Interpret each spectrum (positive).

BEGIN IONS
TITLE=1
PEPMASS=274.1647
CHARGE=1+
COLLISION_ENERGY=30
193.1223 999 C12H17O2+
239.1286 509
257.1408 504
113.0599 468 C6H9O2+
113.0954 440 C7H13O+
57.0186 427
211.1328 384 C12H19O3+
221.1167 371 C13H17O3+
58.9164 304
END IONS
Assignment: Ion C13H24NO5+, likely [M+NH4]+ of C13H20O5; structure open. RT = 1.0 min

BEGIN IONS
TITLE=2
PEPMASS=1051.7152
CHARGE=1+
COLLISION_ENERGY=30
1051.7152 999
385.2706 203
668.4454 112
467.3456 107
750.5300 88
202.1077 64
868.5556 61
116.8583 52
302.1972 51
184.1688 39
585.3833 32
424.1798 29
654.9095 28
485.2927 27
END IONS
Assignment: No confident match or formula. RT = 1.3 min

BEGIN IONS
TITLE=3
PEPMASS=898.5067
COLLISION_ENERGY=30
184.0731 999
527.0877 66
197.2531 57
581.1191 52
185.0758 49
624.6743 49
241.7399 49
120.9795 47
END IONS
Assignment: Unknown. RT = 1.2 min

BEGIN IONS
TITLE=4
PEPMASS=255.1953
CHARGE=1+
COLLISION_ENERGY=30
127.1116 999 C8H15O+
129.0909 462 C7H13O2+
123.1168 450 C9H15+
141.1272 352 C9H17O+
109.1012 292 C8H13+
237.1845 260 C15H25O2+
83.0855 243 C6H11+
111.0802 214 C7H11O+
153.1276 172 C10H17O+
95.0855 129 C7H11+
121.1013 123 C9H13+
219.1735 121 C15H23O+
169.1222 117 C10H17O2+
135.1163 102 C10H15+
END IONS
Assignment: The ion is C15H27O3+. RT = 1.0 min

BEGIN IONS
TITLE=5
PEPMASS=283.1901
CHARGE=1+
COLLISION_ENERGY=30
115.0752 999 C6H11O2+
83.0491 830 C5H7O+
183.1386 215 C11H19O2+
109.1010 198 C8H13+
97.0648 190 C6H9O+
265.2159 186
104.9926 142
123.0807 134 C8H11O+
123.1166 129 C9H15+
83.0858 115 C6H11+
113.0956 114 C7H13O+
153.1267 109 C10H17O+
243.7610 99
END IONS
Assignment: Ion C16H27O4+, likely [M+H]+ of C16H26O4; structure open. RT = 1.3 min

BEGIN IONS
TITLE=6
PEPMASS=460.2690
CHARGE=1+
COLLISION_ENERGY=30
119.0853 999 C9H11+
135.0802 275 C9H11O+
129.0544 39
415.2119 35
147.0652 32
281.1371 32
69.0334 25
END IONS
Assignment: The ion is best explained as C26H38NO6+. RT = 1.2 min

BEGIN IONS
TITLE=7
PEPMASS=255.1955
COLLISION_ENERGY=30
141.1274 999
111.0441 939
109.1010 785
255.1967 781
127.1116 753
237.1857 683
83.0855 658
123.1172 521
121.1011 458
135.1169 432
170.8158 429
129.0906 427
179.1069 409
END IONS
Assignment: No annotation. RT = 1.1 min

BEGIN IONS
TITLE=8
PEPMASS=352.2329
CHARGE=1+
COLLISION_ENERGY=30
173.0805 999 C8H13O4+
129.0544 610 C6H9O3+
101.0597 156 C5H9O2+
99.0443 103 C5H7O2+
131.0700 102 C6H11O3+
123.0805 88 C8H11O+
END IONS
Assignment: Ion C16H34NO7+, likely [M+NH4]+ of C16H30O7; structure open. RT = 1.0 min.
Candidates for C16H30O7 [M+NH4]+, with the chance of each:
- CCCCOCCOCCOCCOC(=O)CCCC(=O)OC (in silico) (18%)
- none of these (82%)

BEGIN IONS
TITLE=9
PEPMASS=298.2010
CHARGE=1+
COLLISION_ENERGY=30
216.1228 999 C10H18NO4+
298.2011 81 C16H28NO4+ (precursor)
159.0652 72 C7H11O4+
102.0909 27
END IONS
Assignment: The ion is C16H28NO4+. RT = 1.2 min

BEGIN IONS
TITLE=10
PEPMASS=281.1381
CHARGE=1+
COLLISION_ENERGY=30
135.0802 999 C9H11O+
69.0334 210 C4H5O+
107.0853 201 C8H11+
129.0544 114 C6H9O3+
111.0438 99 C6H7O2+
57.0334 97 C3H5O+
83.0489 91 C5H7O+
85.0282 80 C4H5O2+
91.0388 79 C3H7O3+
61.0283 73 C2H5O2+
147.0651 69 C6H11O4+
119.0851 60 C9H11+
81.0332 27
99.0440 25
END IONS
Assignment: The ion is C15H21O5+. RT = 1.2 min.
Candidates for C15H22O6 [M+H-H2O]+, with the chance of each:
- Cc1ccc(C2OC(CO)C(O)C(C(O)CO)O2)cc1C (27%)
- Cc1ccc(C2OCC(O)C(C(O)C(O)CO)O2)cc1C (9%)
- Cc1ccc(C2OCC(O)C(C(O)C(O)CO)O2)c(C)c1 (7%)
- none of these (57%)

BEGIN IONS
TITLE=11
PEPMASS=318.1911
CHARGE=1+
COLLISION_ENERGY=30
99.0442 999 C5H7O2+
115.0754 801 C6H11O2+
101.0594 531 C5H9O2+
113.0596 459 C6H9O2+
97.0650 453 C6H9O+
157.0852 423 C8H13O3+
137.0957 345 C9H13O+
123.0804 315 C8H11O+
282.0378 259
139.9303 243
END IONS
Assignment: Best ion formula, uncertain: C15H28NO6+. RT = 1.3 min

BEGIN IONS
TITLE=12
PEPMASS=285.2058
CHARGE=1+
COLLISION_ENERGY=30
123.0807 999 C8H11O+
121.1018 809 C9H13+
97.0649 779 C6H9O+
244.1564 695
225.1755 684
END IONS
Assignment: The ion is C16H29O4+. RT = 1.3 min.
Candidates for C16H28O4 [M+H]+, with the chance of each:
- CCCCCC1(CC)C=C(CC)C(CC(=O)OC)OO1 (9%)
- CC1OC(CC2(C)CCC3(C2)OC(C)C(C)O3)OC1C (6%)
- none of these (85%)

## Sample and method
Organism: Caenorhabditis elegans
Instrument: Thermo Orbitrap ID-X Tribrid
Sample metadata: method: positive mode lipidomics, C18; genotype: osm-8(dr170) ptr-23(dr180) double mutant; time: day 1 adult; material: whole worms (day 1 adults); medium: NGM plates with OP50, 51 mM NaCl; sample source: C.Elegans tissue
Project: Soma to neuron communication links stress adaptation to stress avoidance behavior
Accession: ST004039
